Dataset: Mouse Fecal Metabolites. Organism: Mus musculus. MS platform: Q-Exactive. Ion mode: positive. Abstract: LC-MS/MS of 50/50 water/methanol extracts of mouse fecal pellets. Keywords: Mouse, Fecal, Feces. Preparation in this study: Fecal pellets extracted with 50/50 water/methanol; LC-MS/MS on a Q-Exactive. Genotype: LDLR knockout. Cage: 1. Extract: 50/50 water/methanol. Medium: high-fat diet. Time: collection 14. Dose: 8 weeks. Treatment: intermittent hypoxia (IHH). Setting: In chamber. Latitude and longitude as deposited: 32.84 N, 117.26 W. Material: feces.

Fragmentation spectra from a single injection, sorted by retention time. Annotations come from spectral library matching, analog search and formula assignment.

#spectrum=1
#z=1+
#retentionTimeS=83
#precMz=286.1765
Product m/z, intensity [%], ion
70.0654, 100, C4H8N+
86.0965, 54, C5H12N+
127.0867, 49, C6H11N2O+
155.0816, 35, C7H11N2O2+
72.0810, 33, C4H10N+
142.1247, 28, 
206.1209, 28, 
116.0719, 20, 
263.9091, 13, 
129.1038, 13, 
147.1149, 7, 
286.1798, 7, 
173.0949, 6, 
84.0814, 6, C5H10N+
Likely formula C13H23N3O4 ([M+H]+, ion C13H24N3O4+).
Structure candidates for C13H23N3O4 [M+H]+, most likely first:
  0.15 Gly-Pro-Ile, CCC(C)C(NC(=O)C1CCCN1C(=O)CN)C(=O)O
  0.10 Gly-Pro-Leu, CC(C)CC(NC(=O)C1CCCN1C(=O)CN)C(=O)O
  0.75 not listed

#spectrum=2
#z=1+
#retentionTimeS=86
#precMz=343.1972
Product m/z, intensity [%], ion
70.0654, 100, C4H8N+
72.0809, 52, C4H10N+
86.0964, 39, C5H12N+
116.0717, 18, C5H10NO2+
200.1417, 14, 
129.1034, 13, 
143.1189, 11, C7H15N2O+
229.1568, 7, 
155.0823, 6, C7H11N2O2+
110.0720, 6, C5H8N3+
309.1485, 5, 
84.0449, 4, C4H6NO+
159.0929, 4, 
185.0944, 4, 
Likely formula C15H26N4O5 ([M+H]+, ion C15H27N4O5+).

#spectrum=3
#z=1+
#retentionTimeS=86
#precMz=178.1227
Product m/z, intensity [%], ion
178.1227, 100, C11H16NO+ precursor
119.0492, 55, C8H7O+ (C3H9N lost)
120.0809, 23, C8H10N+ (C3H6O lost)
58.0656, 21, C3H8N+
172.9525, 16, 
91.0542, 13, C7H7+ (C4H9NO lost)
174.9851, 8, 
88.0214, 6, 
154.9437, 4, 
120.0541, 4, 
155.9770, 3, 
The ion is C11H16NO+. Likely class: Benzene and substituted derivatives.
Structure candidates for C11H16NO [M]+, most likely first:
  0.28 (2-formylphenyl)methyl-trimethylazanium, C[N+](C)(C)Cc1ccccc1C=O
  0.22 (3-formylphenyl)methyl-trimethylazanium, C[N+](C)(C)Cc1cccc(C=O)c1
  0.10 trimethyl(phenacyl)azanium, C[N+](C)(C)CC(=O)c1ccccc1
  0.40 not listed

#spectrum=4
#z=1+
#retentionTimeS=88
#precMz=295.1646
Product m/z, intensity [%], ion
86.0965, 100, C5H12N+
136.0759, 93, C8H10NO+
120.0809, 47, C8H10N+
166.0863, 22, C9H12NO2+
177.1049, 8, 
137.0808, 8, 
182.0839, 8, 
70.0659, 7, C4H8N+
101.0721, 7, 
272.1751, 7, 
87.1007, 6, 
84.0451, 6, C4H6NO+
119.0505, 5, 
165.0560, 5, 
Level 3: C15H22N2O4 | [M+H]+ | H-Tyr-Leu-OH or isomer | CC(C)CC(NC(=O)C(N)Cc1ccc(O)cc1)C(=O)O

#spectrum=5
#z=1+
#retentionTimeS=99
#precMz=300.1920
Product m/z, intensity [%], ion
86.0965, 100, C5H12N+
116.0707, 93, C5H10NO2+
157.1336, 52, C8H17N2O+
70.0654, 39, C4H8N+
72.0810, 23, C4H10N+
185.1283, 13, C9H17N2O2+
84.0809, 11, C5H10N+
129.1028, 9, C6H13N2O+
199.1812, 9, C11H23N2O+
117.0753, 7, 
169.0999, 6, 
141.1041, 6, 
130.0882, 6, 
89.0605, 5, 
Likely formula C14H25N3O4 ([M+H]+, ion C14H26N3O4+). Likely class: Carboxylic acids and derivatives.
Structure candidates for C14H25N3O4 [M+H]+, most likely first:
  0.50 Ala-Ile-Pro, CCC(C)C(NC(=O)C(C)N)C(=O)N1CCCC1C(=O)O
  0.04 Ala-Leu-Pro, CC(C)CC(NC(=O)C(C)N)C(=O)N1CCCC1C(=O)O
  0.03 Leu-Ala-Pro, CC(C)CC(N)C(=O)NC(C)C(=O)N1CCCC1C(=O)O
  0.43 not listed

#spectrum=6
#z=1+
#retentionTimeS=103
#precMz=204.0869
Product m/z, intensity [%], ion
126.0551, 100, C6H8NO2+ (C2H6O3 lost)
84.0446, 66, C4H6NO+
139.0758, 53, 
138.0554, 45, C7H8NO2+ (CH6O3 lost)
188.0705, 40, 
144.0658, 35, C6H10NO3+ (C2H4O2 lost)
86.0973, 31, C5H12N+
60.0452, 28, C2H6NO+
163.9425, 26, 
70.0659, 24, C4H8N+
146.0620, 23, 
84.0816, 22, C5H10N+
128.9519, 18, 
186.0781, 14, 
The ion is C8H14NO5+.
Structure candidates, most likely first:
  0.11 N-acetylglucosamine, CC(=O)NC1C(O)OC(CO)C(O)C1O as [M+H-H2O]+
  0.06 CC1=NC2C(O1)OC(CO)C(O)C2O as [M+H]+
  0.83 not listed

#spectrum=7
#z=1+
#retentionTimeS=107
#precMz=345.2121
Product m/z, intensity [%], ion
86.0965, 100, C5H12N+
203.0819, 79, 
72.0810, 54, C4H10N+
186.1240, 54, C8H16N3O2+
201.1235, 36, C9H17N2O3+
157.0760, 29, C10H9N2+
200.1401, 27, C9H18N3O2+
70.0654, 20, C4H8N+
228.1343, 16, C10H18N3O3+
214.1194, 13, C9H16N3O3+
141.1028, 12, C7H13N2O+
85.0397, 12, C3H5N2O+
169.0972, 11, C8H13N2O2+
183.1156, 9, 
Likely formula C15H28N4O5 ([M+H]+, ion C15H29N4O5+). Likely class: Polypeptides.
Structure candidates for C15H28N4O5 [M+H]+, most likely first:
  0.11 Leu-Asn-Val, CC(C)CC(N)C(=O)NC(CC(N)=O)C(=O)NC(C(=O)O)C(C)C
  0.10 Ile-Asn-Val, CCC(C)C(N)C(=O)NC(CC(N)=O)C(=O)NC(C(=O)O)C(C)C
  0.79 not listed

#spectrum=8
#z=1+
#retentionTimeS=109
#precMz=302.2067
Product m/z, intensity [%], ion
143.1180, 100, C7H15N2O+
72.0810, 60, C4H10N+
86.0965, 43, C5H12N+
171.1128, 35, C8H15N2O2+
157.1336, 17, C8H17N2O+
70.0654, 10, C4H8N+
144.1217, 10, 
132.1021, 10, C6H14NO2+
185.1288, 9, C9H17N2O2+
231.1708, 4, C11H23N2O3+ (C3H5NO lost)
172.1167, 4, 
Likely formula C14H27N3O4 ([M+H]+, ion C14H28N3O4+).
Structure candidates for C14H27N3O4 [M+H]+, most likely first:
  0.18 Ala-Val-Ile, CCC(C)C(NC(=O)C(NC(=O)C(C)N)C(C)C)C(=O)O
  0.12 Ala-Val-Leu, CC(C)CC(NC(=O)C(NC(=O)C(C)N)C(C)C)C(=O)O
  0.70 not listed

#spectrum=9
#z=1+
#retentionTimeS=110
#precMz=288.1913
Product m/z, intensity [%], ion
129.1024, 100, C6H13N2O+
72.0810, 44, C4H10N+
86.0965, 42, C5H12N+
143.1180, 30, C7H15N2O+
157.0971, 25, C7H13N2O2+
132.1021, 15, C6H14NO2+
171.1128, 8, C8H15N2O2+
130.1062, 7, 
Likely formula C13H25N3O4 ([M+H]+, ion C13H26N3O4+). Likely class: Carboxylic acids and derivatives.
Structure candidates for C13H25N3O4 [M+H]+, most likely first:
  0.32 Gly-Val-Leu, CC(C)CC(NC(=O)C(NC(=O)CN)C(C)C)C(=O)O
  0.07 Gly-Val-Ile, CCC(C)C(NC(=O)C(NC(=O)CN)C(C)C)C(=O)O
  0.61 not listed

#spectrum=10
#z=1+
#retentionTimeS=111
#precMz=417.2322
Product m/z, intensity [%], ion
86.0965, 100, C5H12N+
72.0810, 59, C4H10N+
70.0654, 23, C4H8N+
187.0723, 15, C7H11N2O4+
201.1241, 14, C9H17N2O3+
132.1037, 13, 
102.0549, 12, C4H8NO2+
159.0783, 12, C9H9N3+•
141.0674, 9, 
231.1735, 9, 
116.0720, 9, 
203.1427, 8, C14H19O+
186.0902, 8, 
110.0726, 7, 
Likely formula C18H32N4O7 ([M+H]+, ion C18H33N4O7+).

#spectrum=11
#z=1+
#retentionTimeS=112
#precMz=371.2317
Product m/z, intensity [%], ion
72.0810, 100, C4H10N+
86.0965, 61, C5H12N+
116.0707, 61, C5H10NO2+
70.0654, 49, C4H8N+
129.1025, 18, C6H13N2O+
84.0816, 14, C5H10N+
157.0994, 13, 
110.0724, 12, 
84.0451, 9, C4H6NO+
120.0821, 9, 
256.1682, 8, 
103.0395, 8, C4H7O3+
89.0604, 4, 
130.0511, 4, 
Likely formula C17H30N4O5 ([M+H]+, ion C17H31N4O5+).
Structure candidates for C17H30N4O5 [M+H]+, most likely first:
  0.16 CC(C)C(N)C(=O)NCC(=O)NC(C(=O)N1CCCC1C(=O)O)C(C)C (in silico)
  0.04 CC(C)C(NC(=O)CN)C(=O)NC(C(=O)N1CCCC1C(=O)O)C(C)C (in silico)
  0.80 not listed

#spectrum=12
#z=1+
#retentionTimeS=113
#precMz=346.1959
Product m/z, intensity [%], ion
86.0965, 100, C5H12N+
72.0810, 61, C4H10N+
187.1080, 24, C8H15N2O3+
203.0818, 21, 
229.1181, 19, C10H17N2O4+
70.0654, 18, C4H8N+
201.1266, 15, C14H17O+
233.1131, 10, C9H17N2O5+
120.0811, 10, C8H10N+
157.0782, 8, 
183.1164, 8, C14H15+
87.1006, 7, 
215.1066, 7, C14H15O2+
84.0817, 7, C5H10N+
Likely formula C15H27N3O6 ([M+H]+, ion C15H28N3O6+).
Structure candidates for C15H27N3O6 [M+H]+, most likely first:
  0.48 Ile-Asp-Val, CCC(C)C(N)C(=O)NC(CC(=O)O)C(=O)NC(C(=O)O)C(C)C
  0.17 Leu-Asp-Val, CC(C)CC(N)C(=O)NC(CC(=O)O)C(=O)NC(C(=O)O)C(C)C
  0.35 not listed
